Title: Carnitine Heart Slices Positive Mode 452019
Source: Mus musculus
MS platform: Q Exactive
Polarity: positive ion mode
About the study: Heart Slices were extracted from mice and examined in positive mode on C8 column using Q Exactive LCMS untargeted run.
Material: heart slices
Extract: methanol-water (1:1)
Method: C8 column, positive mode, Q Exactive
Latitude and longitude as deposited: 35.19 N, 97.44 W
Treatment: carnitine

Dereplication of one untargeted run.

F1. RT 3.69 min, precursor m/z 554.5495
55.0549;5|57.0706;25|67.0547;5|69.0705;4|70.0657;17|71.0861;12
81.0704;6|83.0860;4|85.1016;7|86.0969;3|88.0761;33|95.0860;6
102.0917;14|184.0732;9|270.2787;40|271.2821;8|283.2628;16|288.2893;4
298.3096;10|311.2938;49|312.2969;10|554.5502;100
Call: Ion formula C35H72NO3+; adduct and structure open. (p = 0.99).
Assigned peaks: 554.5502 C35H72NO3+ (precursor); 311.2938 C20H39O2+; 298.3096 C19H40NO+; 288.2893 C17H38NO2+; 283.2628 C18H35O2+; 270.2787 C17H36NO+; 95.0860 C7H11+; 85.1016 C6H13+; 83.0860 C6H11+; 81.0704 C6H9+; 71.0861 C5H11+; 69.0705 C5H9+; 67.0547 C5H7+; 57.0706 C4H9+; 55.0549 C4H7+

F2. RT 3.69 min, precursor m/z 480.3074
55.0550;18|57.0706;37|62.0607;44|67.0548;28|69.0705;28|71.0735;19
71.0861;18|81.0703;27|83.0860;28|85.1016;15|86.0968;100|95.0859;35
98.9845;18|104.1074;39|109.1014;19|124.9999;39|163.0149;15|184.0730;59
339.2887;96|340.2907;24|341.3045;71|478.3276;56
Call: Ion formula C23H47NO7P+; adduct and structure open. Class: Glycerophospholipids. (p = 0.97).
Assigned peaks: 341.3045 C21H41O3+; 339.2887 C21H39O3+; 184.0730 C5H15NO4P+; 124.9999 C2H6O4P+; 109.1014 C8H13+; 104.1074 C5H14NO+; 98.9845 H4O4P+; 95.0859 C7H11+; 86.0968 C5H12N+; 85.1016 C6H13+; 83.0860 C6H11+; 81.0703 C6H9+; 71.0861 C5H11+; 69.0705 C5H9+; 67.0548 C5H7+; 62.0607 C2H8NO+; 57.0706 C4H9+; 55.0550 C4H7+

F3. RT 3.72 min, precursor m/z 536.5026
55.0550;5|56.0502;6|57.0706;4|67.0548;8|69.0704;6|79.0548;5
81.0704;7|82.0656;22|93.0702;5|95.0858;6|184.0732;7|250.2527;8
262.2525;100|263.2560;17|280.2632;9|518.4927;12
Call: Ion C34H66NO3+, likely [M+H]+ of C34H65NO3; structure open. Class: Sphingolipids. (p = 0.99).
Assigned peaks: 518.4927 C34H64NO2+ (loss of H2O); 280.2632 C18H34NO+; 262.2525 C18H32N+; 250.2527 C17H32N+; 95.0858 C7H11+; 93.0702 C7H9+; 82.0656 C5H8N+; 81.0704 C6H9+; 79.0548 C6H7+; 69.0704 C5H9+; 67.0548 C5H7+; 57.0706 C4H9+; 56.0502 C3H6N+; 55.0550 C4H7+
